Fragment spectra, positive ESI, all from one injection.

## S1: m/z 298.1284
strong (>30%): 120.0805 [C8H10N+] 131.0553 132.0797 [C9H10N+] 234.1131 [C13H16NO3+] 262.1080 [C14H16NO4+]
medium (5-30%): 84.0805 [C5H10N+] 87.0314 91.0535 [C7H7+] 105.0700 [C8H9+] 107.0508 110.0706 130.0634 132.0584 133.0858 144.0806 [C10H10N+] 149.1096 152.0553 [C4H10NO5+] 156.0804 [C11H10N+] 162.0905 [C10H12NO+] 166.0888 174.0913 [C11H12NO+] 198.0907 [C13H12NO+] 199.1040 216.1025 [C13H14NO2+] 235.1152 244.0993 252.1184 263.1082 280.1180 [C14H18NO5+] 298.1270 [C14H20NO6+ precursor]
weak (<5%): 85.0282 [C4H5O2+] 103.0544 [C8H7+] 119.0737 129.0652 136.0756 [C8H10NO+] 146.0942
Likely formula C14H19NO6 ([M+H]+, ion C14H20NO6+). Likely class: Carboxylic acids and derivatives. Retention time: 0.6 min.
Ranked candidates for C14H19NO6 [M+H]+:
O=C(O)C(Cc1ccccc1)NCC1(O)OCC(O)C1O: 28%
O=CC(NC(Cc1ccccc1)C(=O)O)C(O)C(O)CO (in silico): 5%
O=C(O)C(Cc1ccccc1)N=CC(O)C(O)C(O)CO (in silico): 3%
something else: 64%

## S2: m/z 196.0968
strong (>30%): 96.0438 [C5H6NO+]
medium (5-30%): 83.0495 [C5H7O+] 84.0449 [C4H6NO+] 84.0814 [C5H10N+] 94.0667 107.0717 110.0691 120.0776 124.0471 133.0729 135.0548 138.0650 148.0740 150.0937 165.0656 194.0808 196.0999
weak (<5%): 80.0500 122.0579 134.0222 135.0915 150.0561 152.0640 152.0875 177.1001 194.1184
Likely formula C10H13NO3 ([M+H]+, ion C10H14NO3+). Retention time: 0.4 min.

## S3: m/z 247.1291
strong (>30%): 84.0438 [C4H6NO+] 84.0807 [C5H10N+] 86.0957 [C5H12N+] 183.1138
medium (5-30%): 69.0708 70.0663 72.0805 [C4H10N+] 83.0595 [C4H7N2+] 87.0318 96.0433 [C5H6NO+] 100.0742 102.0545 [C4H8NO2+] 110.0691 114.0553 [C5H8NO2+] 114.0886 116.0712 [C5H10NO2+] 118.0864 [C5H12NO2+] 126.0905 [C7H12NO+] 128.1083 131.0565 138.0916 [C8H12NO+] 140.0719 140.1076 [C8H14NO+] 144.0636 153.0409 156.0997 158.1188 168.1016 [C9H14NO2+] 182.1215 186.1134 200.1294 201.1235 [C9H17N2O3+] 214.1082 227.1057 228.1334 245.1475
Composition C10H19N2O5+; not identified further. Retention time: 0.3 min.
Ranked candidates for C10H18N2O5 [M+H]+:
gamma-glutamylvaline, CC(C)C(NC(=O)CCC(N)C(=O)O)C(=O)O: 15%
H-glu-val-oh, CC(C)C(NC(=O)C(N)CCC(=O)O)C(=O)O: 9%
something else: 76%

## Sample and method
Source: Homo sapiens
Acquired on: maXis
Preparation in this study: Fecal extracts analysed by C18 reversed-phase UHPLC with positive-mode LC-MS/MS on a Bruker maXis Impact.
Study design: Human fecal samples were collected at baseline and after ketone supplementation added to a ketogenic diet. The untargeted metabolomics design compares the same participants before and after supplementation.
Method: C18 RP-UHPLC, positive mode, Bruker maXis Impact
Material: feces
Time: baseline
Treatment: baseline before ketone supplementation
Dataset: OSU - STAK - Human Fecal Samples - Ketone Supplementation
